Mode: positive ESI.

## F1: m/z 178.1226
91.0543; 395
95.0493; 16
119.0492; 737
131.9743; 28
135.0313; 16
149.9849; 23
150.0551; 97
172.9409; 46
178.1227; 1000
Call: Composition C11H16NO+; not identified further. Eluted at 0.5 min.
Chance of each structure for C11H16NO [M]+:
[(E)-2-(4-hydroxyphenyl)ethenyl]-trimethylazanium, C[N+](C)(C)C=Cc1ccc(O)cc1 (12%)
trimethyl(phenacyl)azanium, C[N+](C)(C)CC(=O)c1ccccc1 (10%)
trimethyl-(4-methylbenzoyl)azanium, Cc1ccc(C(=O)[N+](C)(C)C)cc1 (6%)
(2-formylphenyl)methyl-trimethylazanium, C[N+](C)(C)Cc1ccccc1C=O (5%)
something else (67%)
Peak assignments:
178.1227 precursor
119.0492 C8H7O+ (C3H9N lost)
91.0543 C7H7+ (C4H9NO lost)

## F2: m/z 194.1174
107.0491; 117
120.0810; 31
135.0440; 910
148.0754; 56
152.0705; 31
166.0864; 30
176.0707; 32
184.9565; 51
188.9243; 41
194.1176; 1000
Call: Composition C11H16NO2+; not identified further. Eluted at 1.0 min.
Peak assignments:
194.1176 precursor
148.0754 C9H10NO+ (C2H6O lost)
135.0440 C8H7O2+ (C3H9N lost)
107.0491 C7H7O+ (C4H9NO lost)

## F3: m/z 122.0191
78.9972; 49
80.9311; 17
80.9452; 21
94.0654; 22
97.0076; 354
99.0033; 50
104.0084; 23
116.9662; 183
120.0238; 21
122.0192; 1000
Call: Unassigned. Eluted at 1.1 min.

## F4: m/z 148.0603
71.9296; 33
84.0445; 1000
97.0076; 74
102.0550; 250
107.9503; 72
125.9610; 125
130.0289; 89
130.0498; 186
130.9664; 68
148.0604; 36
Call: C5H9NO4, seen as [M+H]+. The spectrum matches glutamic acid, C(=O)(O)C(N)CCC(=O)O (MSI level 2). Regioisomers cannot be ruled out by MS2. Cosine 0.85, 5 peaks. Eluted at 1.1 min.
Peak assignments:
148.0604 precursor
130.0498 C5H8NO3+ (H2O lost)
102.0550 C4H8NO2+ (CH2O2 lost)
84.0445 C4H6NO+ (CH2O2 + H2O lost)

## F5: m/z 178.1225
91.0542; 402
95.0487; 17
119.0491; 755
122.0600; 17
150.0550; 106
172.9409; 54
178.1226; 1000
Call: Composition C11H16NO+; not identified further. Eluted at 1.2 min.
Chance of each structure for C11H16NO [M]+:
[(E)-2-(4-hydroxyphenyl)ethenyl]-trimethylazanium, C[N+](C)(C)C=Cc1ccc(O)cc1 (12%)
trimethyl(phenacyl)azanium, C[N+](C)(C)CC(=O)c1ccccc1 (10%)
trimethyl-(4-methylbenzoyl)azanium, Cc1ccc(C(=O)[N+](C)(C)C)cc1 (6%)
(2-formylphenyl)methyl-trimethylazanium, C[N+](C)(C)Cc1ccccc1C=O (5%)
something else (67%)
Peak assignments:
178.1226 precursor
119.0491 C8H7O+ (C3H9N lost)
91.0542 C7H7+ (C4H9NO lost)

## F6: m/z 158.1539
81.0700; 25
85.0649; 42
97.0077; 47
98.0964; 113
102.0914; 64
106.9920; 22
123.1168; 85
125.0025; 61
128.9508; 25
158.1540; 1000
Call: Composition C9H20NO+; not identified further. Eluted at 1.2 min.
Peak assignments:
158.1540 precursor
123.1168 C9H15+ (H2O + NH3 lost)
102.0914 C5H12NO+ (C4H8 lost)
98.0964 C6H12N+ (C3H8O lost)
85.0649 C5H9O+ (C4H11N lost)
81.0700 C6H9+ (C3H11NO lost)

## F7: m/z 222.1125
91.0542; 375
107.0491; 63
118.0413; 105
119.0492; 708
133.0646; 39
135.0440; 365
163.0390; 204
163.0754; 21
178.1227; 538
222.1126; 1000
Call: Composition C12H16NO3+; not identified further. Eluted at 1.2 min.
Peak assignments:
222.1126 precursor
178.1227 C11H16NO+ (CO2 lost)
163.0390 C9H7O3+ (C3H9N lost)
135.0440 C8H7O2+ (C4H9NO lost)
133.0646 C9H9O+ (C3H7NO2 lost)
119.0492 C8H7O+
118.0413 C8H6O+•
107.0491 C7H7O+
91.0542 C7H7+

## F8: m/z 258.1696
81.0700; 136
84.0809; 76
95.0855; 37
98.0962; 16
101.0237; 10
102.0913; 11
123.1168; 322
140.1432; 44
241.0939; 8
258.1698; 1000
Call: Ion C13H24NO4+, likely [M+H]+ of C13H23NO4; structure open. Eluted at 1.3 min.
Chance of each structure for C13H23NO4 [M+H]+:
4-oxo-4-(2,2,6,6-tetramethylpiperidin-4-yl)oxybutanoic acid, CC1(C)CC(OC(=O)CCC(=O)O)CC(C)(C)N1 (49%)
something else (51%)
Peak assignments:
258.1698 precursor
140.1432 C9H18N+
123.1168 C9H15+
98.0962 C6H12N+
95.0855 C7H11+
84.0809 C5H10N+
81.0700 C6H9+

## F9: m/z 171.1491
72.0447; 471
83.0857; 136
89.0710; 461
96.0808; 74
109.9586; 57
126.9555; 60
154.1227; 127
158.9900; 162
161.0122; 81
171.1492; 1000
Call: Ion C9H19N2O+, likely [M+H]+ of C9H18N2O; structure open. Eluted at 1.4 min.
Peak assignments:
171.1492 precursor
154.1227 C9H16NO+ (NH3 lost)
96.0808 C6H10N+ (C3H9NO lost)
89.0710 C3H9N2O+ (C6H10 lost)
83.0857 C6H11+ (C3H8N2O lost)
72.0447 C3H6NO+ (C6H13N lost)

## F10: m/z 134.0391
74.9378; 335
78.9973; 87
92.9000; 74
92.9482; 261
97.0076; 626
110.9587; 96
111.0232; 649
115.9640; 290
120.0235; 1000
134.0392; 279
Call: Not annotated. Eluted at 1.4 min.

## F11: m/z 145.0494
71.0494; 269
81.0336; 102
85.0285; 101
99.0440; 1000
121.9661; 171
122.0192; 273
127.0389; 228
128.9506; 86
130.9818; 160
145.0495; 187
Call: Composition C6H9O4+; not identified further. Eluted at 1.4 min.
Peak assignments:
145.0495 precursor
127.0389 C6H7O3+ (H2O lost)
99.0440 C5H7O2+ (CH2O2 lost)
85.0285 C4H5O2+ (C2H4O2 lost)
81.0336 C5H5O+ (CH2O2 + H2O lost)
71.0494 C4H7O+ (C2H2O3 lost)

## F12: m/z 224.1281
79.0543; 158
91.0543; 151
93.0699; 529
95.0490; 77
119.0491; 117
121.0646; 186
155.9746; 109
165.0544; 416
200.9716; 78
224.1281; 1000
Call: Composition C12H18NO3+; not identified further. Eluted at 1.6 min.
Peak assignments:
224.1281 precursor
165.0544 C9H9O3+ (C3H9N lost)
121.0646 C8H9O+
119.0491 C8H7O+
95.0490 C6H7O+
93.0699 C7H9+
91.0543 C7H7+
79.0543 C6H7+

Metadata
Mass spectrometer: Q Exactive
Run type: blank
Method: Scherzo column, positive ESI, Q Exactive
Project: Tomato Endophyte Positive Mode
Keywords: Tomato, Endophyte
Accession: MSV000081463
